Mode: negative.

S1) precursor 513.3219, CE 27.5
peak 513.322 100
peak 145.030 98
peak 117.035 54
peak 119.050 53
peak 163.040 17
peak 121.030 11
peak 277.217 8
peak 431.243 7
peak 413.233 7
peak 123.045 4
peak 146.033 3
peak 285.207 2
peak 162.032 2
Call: C31H45O6-; most likely C31H46O6 as [M-H]-. No structure assigned. Confidence 0.98.
Annotated peaks: 117.035 = C8H5O- | 119.050 = C8H7O- | 121.030 = C7H5O2- | 145.030 = C9H5O2- | 163.040 = C9H7O3- | 277.217 = C18H29O2- | 513.322 = C31H45O6- precursor

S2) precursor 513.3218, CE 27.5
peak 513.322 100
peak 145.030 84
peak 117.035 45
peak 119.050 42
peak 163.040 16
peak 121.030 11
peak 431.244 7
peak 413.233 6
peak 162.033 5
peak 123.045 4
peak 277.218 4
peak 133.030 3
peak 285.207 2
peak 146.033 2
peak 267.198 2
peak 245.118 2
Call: C31H45O6-; most likely C31H46O6 as [M-H]-. No structure assigned. Confidence 0.98.
Annotated peaks: 117.035 = C8H5O- | 119.050 = C8H7O- | 121.030 = C7H5O2- | 123.045 = C7H7O2- | 145.030 = C9H5O2- | 163.040 = C9H7O3- | 277.218 = C18H29O2- | 431.244 = C25H35O6- loss of C6H10 | 513.322 = C31H45O6- precursor

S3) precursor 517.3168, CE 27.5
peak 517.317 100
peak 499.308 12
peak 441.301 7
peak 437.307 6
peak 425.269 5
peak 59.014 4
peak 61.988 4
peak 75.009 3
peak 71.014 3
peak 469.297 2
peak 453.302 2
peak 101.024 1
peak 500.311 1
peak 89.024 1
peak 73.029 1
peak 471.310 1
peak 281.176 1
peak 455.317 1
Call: Ion formula C30H45O7-; adduct and structure open. Confidence 0.99.
Annotated peaks: 59.014 = C2H3O2- | 71.014 = C3H3O2- | 73.029 = C3H5O2- | 75.009 = C2H3O3- | 89.024 = C3H5O3- | 101.024 = C4H5O3- | 281.176 = C16H25O4- | 437.307 = C29H41O3- loss of CH4O4 | 441.301 = C28H41O4- loss of C2H4O3 | 453.302 = C29H41O4- loss of CH2O2 + H2O | 455.317 = C29H43O4- loss of CH2O3 | 469.297 = C29H41O5- loss of CH4O2 | 499.308 = C30H43O6- loss of H2O | 517.317 = C30H45O7- precursor

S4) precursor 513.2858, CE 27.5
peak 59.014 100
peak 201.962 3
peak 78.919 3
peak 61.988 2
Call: Ion formula C30H41O7-; adduct and structure open. Confidence 0.94.
Annotated peaks: 59.014 = C2H3O2-

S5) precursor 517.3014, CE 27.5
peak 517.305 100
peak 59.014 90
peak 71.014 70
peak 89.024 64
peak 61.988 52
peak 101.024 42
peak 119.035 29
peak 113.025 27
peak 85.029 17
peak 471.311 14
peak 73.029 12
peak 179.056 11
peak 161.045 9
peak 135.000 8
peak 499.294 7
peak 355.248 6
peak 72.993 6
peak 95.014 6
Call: Level 3: related to the [M-H]- ion of a known compound, C=C1C(OC2OC(CO)C(O)C(O)C2O)CC2C(C)(C)C(O)CCC2(C)C1CCC(C)=CCO, with +H2O2 (+34.0055 Da). (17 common, 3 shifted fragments) That gives C26H46O10 ([M-H]-). Treat the relationship as a lead only.
Annotated peaks: 59.014 = C2H3O2- | 71.014 = C3H3O2- | 72.993 = C2HO3- | 73.029 = C3H5O2- | 85.029 = C4H5O2- | 89.024 = C3H5O3- | 95.014 = C5H3O2- | 101.024 = C4H5O3- | 113.025 = C5H5O3- | 119.035 = C4H7O4- | 161.045 = C6H9O5- | 179.056 = C6H11O6- | 517.305 = C26H45O10- precursor

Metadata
Source given for the study: Lycium chinense
MS platform: Q Exactive
Dataset: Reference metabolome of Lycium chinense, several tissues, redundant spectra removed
